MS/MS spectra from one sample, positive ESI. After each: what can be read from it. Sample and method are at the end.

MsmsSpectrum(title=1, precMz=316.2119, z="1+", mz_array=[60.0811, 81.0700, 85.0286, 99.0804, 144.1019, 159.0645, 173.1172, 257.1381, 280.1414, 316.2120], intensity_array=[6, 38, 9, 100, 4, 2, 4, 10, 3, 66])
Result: Assigned ions: 99.0804 C6H11O+, 81.0700 C6H9+. The ion is C16H30NO5+. Elutes at 2.9 min.

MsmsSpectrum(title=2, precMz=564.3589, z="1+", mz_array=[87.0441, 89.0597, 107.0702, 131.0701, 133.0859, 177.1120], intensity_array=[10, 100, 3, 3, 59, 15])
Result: Fragment formulas: 177.1120 C8H17O4+, 133.0859 C6H13O3+, 131.0701 C6H11O3+, 89.0597 C4H9O2+, 87.0441 C4H7O2+. C24H50O13, seen as [M+NH4]+. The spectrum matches dodecaethylene glycol, OCCOCCOCCOCCOCCOCCOCCOCCOCCOCCOCCOCCO (MSI level 2). Regioisomers cannot be ruled out by MS2. Belongs to Organooxygen compounds. Elutes at 3.0 min.

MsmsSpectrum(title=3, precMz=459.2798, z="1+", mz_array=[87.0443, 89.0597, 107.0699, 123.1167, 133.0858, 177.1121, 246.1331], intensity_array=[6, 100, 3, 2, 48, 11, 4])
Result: Peaks explained: 177.1121 C8H17O4+, 133.0858 C6H13O3+, 89.0597 C4H9O2+. C20H42O11, seen as [M+H]+; assigned to decaethylene glycol, OCCOCCOCCOCCOCCOCCOCCOCCOCCOCCO. Class: Organooxygen compounds. Elutes at 2.8 min.
Chance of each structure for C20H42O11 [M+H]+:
decaethylene glycol, OCCOCCOCCOCCOCCOCCOCCOCCOCCOCCO (91%)
none of these (9%)

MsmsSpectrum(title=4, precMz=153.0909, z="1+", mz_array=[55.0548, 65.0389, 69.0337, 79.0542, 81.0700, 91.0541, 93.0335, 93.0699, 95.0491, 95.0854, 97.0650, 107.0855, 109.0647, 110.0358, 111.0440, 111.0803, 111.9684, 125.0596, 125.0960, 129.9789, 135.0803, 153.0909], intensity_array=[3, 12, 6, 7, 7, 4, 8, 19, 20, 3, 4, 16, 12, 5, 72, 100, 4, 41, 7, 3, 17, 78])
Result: Fragments: 111.0803 C7H11O+, 111.0440 C6H7O2+. The ion is C9H13O2+. Elutes at 2.6 min.

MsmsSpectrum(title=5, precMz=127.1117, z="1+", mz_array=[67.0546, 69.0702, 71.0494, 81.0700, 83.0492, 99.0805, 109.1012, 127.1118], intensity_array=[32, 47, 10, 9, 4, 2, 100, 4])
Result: Assigned ions: 109.1012 C8H13+, 69.0702 C5H9+. The ion is C8H15O+. Elutes at 3.0 min.
Chance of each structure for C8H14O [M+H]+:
sulcatone, CC(=O)CCC=C(C)C (32%)
5-Octen-2-one, CCC=CCCC(C)=O (5%)
5-Methyl-5-hepten-2-one, CC=C(C)CCC(C)=O (5%)
none of these (58%)

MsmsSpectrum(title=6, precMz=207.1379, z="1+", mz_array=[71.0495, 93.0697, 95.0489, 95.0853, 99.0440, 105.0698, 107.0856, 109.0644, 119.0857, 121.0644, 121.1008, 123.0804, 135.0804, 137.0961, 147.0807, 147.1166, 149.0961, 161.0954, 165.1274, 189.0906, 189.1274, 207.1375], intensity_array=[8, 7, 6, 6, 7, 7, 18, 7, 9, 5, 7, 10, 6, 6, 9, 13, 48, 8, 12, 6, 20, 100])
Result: Fragment formulas: 189.1274 C13H17O+, 149.0961 C10H13O+, 147.1166 C11H15+, 107.0856 C8H11+. C13H19O2+; most likely C13H18O2 as [M+H]+. No structure assigned. Elutes at 2.7 min.
Chance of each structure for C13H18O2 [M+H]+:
4-Oxo-b-ionone, CC(=O)C=CC1=C(C)C(=O)CCC1(C)C (7%)
CC1=CCC2(O1)C(C)=CC(=O)CC2(C)C (6%)
3,5,5-trimethyl-4-[(E)-3-oxobut-1-enyl]cyclohex-3-en-1-one, CC(=O)C=CC1=C(C)CC(=O)CC1(C)C (5%)
none of these (82%)

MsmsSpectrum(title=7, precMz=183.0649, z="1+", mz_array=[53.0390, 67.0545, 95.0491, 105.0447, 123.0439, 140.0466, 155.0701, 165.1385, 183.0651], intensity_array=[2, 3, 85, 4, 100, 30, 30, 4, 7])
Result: Losses: CO (carbon monoxide) to 155.0701. [M+H]+, C9H10O4, COc1cc(C=O)cc(OC)c1O, Syringaldehyde [level 2] Stereochemistry is not determined. Compound class: Benzenoids / Phenols. Elutes at 2.6 min.

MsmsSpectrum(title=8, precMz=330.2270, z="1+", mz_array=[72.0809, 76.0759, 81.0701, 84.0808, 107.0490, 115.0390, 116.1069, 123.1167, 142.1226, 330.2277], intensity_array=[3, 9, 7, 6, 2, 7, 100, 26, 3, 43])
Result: Main product ions: 123.1167 C9H15+, 116.1069 C6H14NO+, 81.0701 C6H9+, 76.0759 C3H10NO+. C17H32NO5+; most likely C17H31NO5 as [M+H]+. No structure assigned. Class: Fatty Acyls. Elutes at 2.6 min.
Chance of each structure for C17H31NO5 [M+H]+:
COCCN1C(C)(C)CC(OC(=O)CCCC(=O)O)CC1(C)C (in silico) (9%)
COCCN1C(C)(C)CC(OC(=O)CCC(=O)OC)CC1(C)C (in silico) (6%)
none of these (85%)

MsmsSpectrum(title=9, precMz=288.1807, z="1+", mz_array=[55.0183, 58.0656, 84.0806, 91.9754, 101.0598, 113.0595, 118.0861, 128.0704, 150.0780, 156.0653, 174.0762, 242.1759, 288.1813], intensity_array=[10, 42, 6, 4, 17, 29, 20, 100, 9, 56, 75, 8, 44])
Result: Main product ions: 174.0762 C7H12NO4+, 156.0653 C7H10NO3+, 128.0704 C6H10NO2+, 58.0656 C3H8N+. The ion is C14H26NO5+. Elutes at 2.8 min.

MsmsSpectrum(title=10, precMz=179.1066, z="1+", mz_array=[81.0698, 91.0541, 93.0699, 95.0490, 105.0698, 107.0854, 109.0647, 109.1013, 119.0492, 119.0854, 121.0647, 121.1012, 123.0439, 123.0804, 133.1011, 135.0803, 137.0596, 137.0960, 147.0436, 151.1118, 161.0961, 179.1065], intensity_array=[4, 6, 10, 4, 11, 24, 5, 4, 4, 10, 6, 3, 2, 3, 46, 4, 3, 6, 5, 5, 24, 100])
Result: Assigned ions: 161.0961 C11H13O+, 133.1011 C10H13+, 107.0854 C8H11+. The ion is C11H15O2+. Elutes at 3.0 min.

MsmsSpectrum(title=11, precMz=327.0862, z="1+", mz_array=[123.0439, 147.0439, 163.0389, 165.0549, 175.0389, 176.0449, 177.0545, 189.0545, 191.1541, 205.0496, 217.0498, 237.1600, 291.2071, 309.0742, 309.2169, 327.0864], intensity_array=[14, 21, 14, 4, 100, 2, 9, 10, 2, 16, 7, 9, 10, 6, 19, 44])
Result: Main product ions: 175.0389 C10H7O3+, 147.0439 C9H7O2+. The ion is C18H15O6+. Class: Flavonoids. Elutes at 2.8 min.

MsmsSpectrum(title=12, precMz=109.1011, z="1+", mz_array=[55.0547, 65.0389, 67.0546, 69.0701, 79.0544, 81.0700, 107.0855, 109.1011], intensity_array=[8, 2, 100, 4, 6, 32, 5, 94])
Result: Fragments: 81.0700 C6H9+, 79.0544 C6H7+, 67.0546 C5H7+, 55.0547 C4H7+. The ion is C8H13+. Elutes at 3.0 min.

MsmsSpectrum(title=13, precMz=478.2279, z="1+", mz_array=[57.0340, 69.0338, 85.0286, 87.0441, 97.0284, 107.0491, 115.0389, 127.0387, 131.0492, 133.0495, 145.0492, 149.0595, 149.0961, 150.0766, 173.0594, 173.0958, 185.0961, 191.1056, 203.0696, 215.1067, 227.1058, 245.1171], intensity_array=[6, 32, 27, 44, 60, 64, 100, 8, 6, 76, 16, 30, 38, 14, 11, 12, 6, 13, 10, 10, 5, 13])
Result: [M+NH4]+ of C21H32O11; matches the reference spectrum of OC1C(O)C(COC2OCC(O)(CO)C2O)OC(OC(C)CCc2ccc(O)cc2)C1O. No standard was run, so an isomer is possible. (Fatty Acyls). Elutes at 2.7 min.

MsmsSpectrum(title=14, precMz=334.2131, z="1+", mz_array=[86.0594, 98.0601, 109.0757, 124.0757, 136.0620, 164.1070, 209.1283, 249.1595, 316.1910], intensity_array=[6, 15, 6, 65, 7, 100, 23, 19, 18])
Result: Main product ions: 249.1595 C14H21N2O2+, 209.1283 C11H17N2O2+, 164.1070 C10H14NO+, 124.0757 C7H10NO+. C18H28N3O3+; most likely C18H27N3O3 as [M+H]+. No structure assigned. Elutes at 2.9 min.
Chance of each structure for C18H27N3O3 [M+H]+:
O=C1CCCN1C=CCC(CCN1CCCC1=O)N1CCCC1=O (in silico) (7%)
O=C1CCCN1C1CC(N2CCCC2=O)CC(N2CCCC2=O)C1 (in silico) (3%)
none of these (90%)

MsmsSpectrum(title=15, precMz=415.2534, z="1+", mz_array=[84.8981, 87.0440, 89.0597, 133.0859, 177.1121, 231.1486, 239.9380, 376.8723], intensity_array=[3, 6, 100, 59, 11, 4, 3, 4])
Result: Fragments: 133.0859 C6H13O3+, 89.0597 C4H9O2+. C18H38O10, seen as [M+H]+; assigned to Nonaethylene glycol, OCCOCCOCCOCCOCCOCCOCCOCCOCCO. Class: Organooxygen compounds. Elutes at 2.7 min.
Chance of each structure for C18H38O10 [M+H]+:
Nonaethylene glycol, OCCOCCOCCOCCOCCOCCOCCOCCOCCO (92%)
none of these (8%)

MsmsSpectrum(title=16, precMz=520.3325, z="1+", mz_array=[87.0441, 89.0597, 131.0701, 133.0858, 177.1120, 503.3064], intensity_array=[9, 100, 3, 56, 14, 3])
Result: Fragment formulas: 177.1120 C8H17O4+, 133.0858 C6H13O3+, 89.0597 C4H9O2+. Putatively undecaethylene glycol (C22H46O12, [M+NH4]+): OCCOCCOCCOCCOCCOCCOCCOCCOCCOCCOCCO A positional isomer or stereoisomer could give the same spectrum. (Organic oxygen compounds / Organooxygen compounds). Elutes at 2.9 min.

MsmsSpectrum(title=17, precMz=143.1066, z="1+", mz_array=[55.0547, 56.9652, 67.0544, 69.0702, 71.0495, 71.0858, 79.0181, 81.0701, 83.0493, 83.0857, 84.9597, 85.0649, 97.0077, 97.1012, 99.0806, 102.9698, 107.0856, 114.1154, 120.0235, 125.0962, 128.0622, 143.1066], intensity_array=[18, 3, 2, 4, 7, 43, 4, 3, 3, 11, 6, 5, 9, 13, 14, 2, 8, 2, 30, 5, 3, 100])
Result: Peaks explained: 99.0806 C6H11O+, 97.1012 C7H13+, 71.0858 C5H11+, 55.0547 C4H7+. The ion is C8H15O2+. Elutes at 2.8 min.
Chance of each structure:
Octane-2,3-dione, CCCCCC(=O)C(C)=O as [M+H]+ (8%)
3,5-dihydroxyoctanal, CCCC(O)CC(O)CC=O as [M+H-H2O]+ (5%)
1,2-dihydroxyoctan-3-one, CCCCCC(=O)C(O)CO as [M+H-H2O]+ (3%)
none of these (84%)

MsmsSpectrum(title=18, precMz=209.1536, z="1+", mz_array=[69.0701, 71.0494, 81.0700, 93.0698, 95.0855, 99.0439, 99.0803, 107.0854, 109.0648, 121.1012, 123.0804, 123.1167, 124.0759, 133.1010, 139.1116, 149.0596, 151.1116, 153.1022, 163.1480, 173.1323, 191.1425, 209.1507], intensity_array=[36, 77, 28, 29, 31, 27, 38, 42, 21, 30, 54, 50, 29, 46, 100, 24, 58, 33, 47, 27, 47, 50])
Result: Main product ions: 139.1116 C9H15O+, 71.0494 C4H7O+. C13H21O2+; most likely C13H20O2 as [M+H]+. No structure assigned. Elutes at 2.7 min.

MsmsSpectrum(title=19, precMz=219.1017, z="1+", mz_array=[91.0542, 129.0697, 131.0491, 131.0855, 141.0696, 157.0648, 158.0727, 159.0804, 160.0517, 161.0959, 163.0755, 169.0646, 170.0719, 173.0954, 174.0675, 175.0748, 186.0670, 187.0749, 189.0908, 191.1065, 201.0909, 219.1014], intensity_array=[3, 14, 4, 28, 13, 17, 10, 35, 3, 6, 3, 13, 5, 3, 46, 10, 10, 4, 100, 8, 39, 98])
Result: Fragment formulas: 201.0909 C13H13O2+, 189.0908 C12H13O2+. The ion is C13H15O3+. Elutes at 2.8 min.

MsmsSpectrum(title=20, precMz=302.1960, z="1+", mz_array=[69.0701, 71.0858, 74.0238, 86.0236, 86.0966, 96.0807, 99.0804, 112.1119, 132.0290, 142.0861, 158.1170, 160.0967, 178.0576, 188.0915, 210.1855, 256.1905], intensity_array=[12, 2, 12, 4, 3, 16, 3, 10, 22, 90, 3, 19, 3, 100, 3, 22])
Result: Assigned ions: 188.0915 C8H14NO4+, 142.0861 C7H12NO2+. C15H28NO5+; most likely C15H27NO5 as [M+H]+. No structure assigned. Class: Carboxylic acids and derivatives. Elutes at 3.0 min.

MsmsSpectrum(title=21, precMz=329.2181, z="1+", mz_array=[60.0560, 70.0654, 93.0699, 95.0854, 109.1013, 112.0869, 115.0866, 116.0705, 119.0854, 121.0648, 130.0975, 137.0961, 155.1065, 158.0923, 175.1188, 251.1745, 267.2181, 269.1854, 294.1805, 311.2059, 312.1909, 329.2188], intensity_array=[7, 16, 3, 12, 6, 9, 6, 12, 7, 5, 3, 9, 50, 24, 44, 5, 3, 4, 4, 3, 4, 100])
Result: Main product ions: 175.1188 C6H15N4O2+, 158.0923 C6H12N3O2+, 155.1065 C9H15O2+. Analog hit: a known compound | CCCC=CC(=O)NC(CCCNC(=N)N)C(=O)O | [M+H]+ | delta +58.0419 | +C3H6O. Formula C15H28N4O4, [M+H]+. The scaffold is a hypothesis. Elutes at 3.0 min.

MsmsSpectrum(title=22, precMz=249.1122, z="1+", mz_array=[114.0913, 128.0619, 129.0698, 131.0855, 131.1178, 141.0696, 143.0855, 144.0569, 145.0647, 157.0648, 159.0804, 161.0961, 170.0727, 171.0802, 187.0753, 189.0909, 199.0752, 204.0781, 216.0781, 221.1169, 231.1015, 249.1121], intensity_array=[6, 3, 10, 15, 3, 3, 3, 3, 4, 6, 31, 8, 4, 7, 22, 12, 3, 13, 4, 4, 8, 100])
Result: Fragment formulas: 187.0753 C12H11O2+, 159.0804 C11H11O+. The ion is C14H17O4+. Elutes at 2.8 min.

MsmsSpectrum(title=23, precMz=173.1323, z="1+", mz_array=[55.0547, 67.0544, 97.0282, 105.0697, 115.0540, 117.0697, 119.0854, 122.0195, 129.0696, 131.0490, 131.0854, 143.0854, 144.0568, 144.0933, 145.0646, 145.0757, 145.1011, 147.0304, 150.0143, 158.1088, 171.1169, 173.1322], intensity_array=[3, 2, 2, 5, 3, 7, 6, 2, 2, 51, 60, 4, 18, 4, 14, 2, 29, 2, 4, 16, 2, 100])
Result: Fragment formulas: 145.1011 C11H13+, 131.0854 C10H11+, 119.0854 C9H11+, 117.0697 C9H9+. The ion is C13H17+. Elutes at 2.6 min.

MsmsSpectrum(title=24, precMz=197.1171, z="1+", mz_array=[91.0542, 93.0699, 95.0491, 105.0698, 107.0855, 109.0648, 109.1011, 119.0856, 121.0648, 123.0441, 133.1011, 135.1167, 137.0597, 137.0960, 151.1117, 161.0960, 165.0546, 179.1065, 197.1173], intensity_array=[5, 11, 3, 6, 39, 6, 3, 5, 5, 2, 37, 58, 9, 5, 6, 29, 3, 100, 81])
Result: The precursor loses H2O (water) to 179.1065. Neutral formula C11H16O3 ([M+H]+); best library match Loliolide, SMILES CC1(C)CC(O)CC2(C)OC(=O)C=C12. Compound class: Organoheterocyclic compounds > Benzofurans. Elutes at 3.0 min.

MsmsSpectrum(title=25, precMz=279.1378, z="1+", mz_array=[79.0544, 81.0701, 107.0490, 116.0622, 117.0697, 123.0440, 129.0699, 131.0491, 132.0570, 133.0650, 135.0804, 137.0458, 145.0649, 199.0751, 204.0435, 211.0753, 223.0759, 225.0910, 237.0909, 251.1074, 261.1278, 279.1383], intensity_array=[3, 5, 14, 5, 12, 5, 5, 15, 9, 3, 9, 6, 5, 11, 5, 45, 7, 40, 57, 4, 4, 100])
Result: Assigned ions: 237.0909 C16H13O2+, 225.0910 C15H13O2+, 211.0753 C14H11O2+. The ion is C19H19O2+. Elutes at 2.9 min.

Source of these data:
Source given for the study: environmental samples
MS platform: Q Exactive
Preparation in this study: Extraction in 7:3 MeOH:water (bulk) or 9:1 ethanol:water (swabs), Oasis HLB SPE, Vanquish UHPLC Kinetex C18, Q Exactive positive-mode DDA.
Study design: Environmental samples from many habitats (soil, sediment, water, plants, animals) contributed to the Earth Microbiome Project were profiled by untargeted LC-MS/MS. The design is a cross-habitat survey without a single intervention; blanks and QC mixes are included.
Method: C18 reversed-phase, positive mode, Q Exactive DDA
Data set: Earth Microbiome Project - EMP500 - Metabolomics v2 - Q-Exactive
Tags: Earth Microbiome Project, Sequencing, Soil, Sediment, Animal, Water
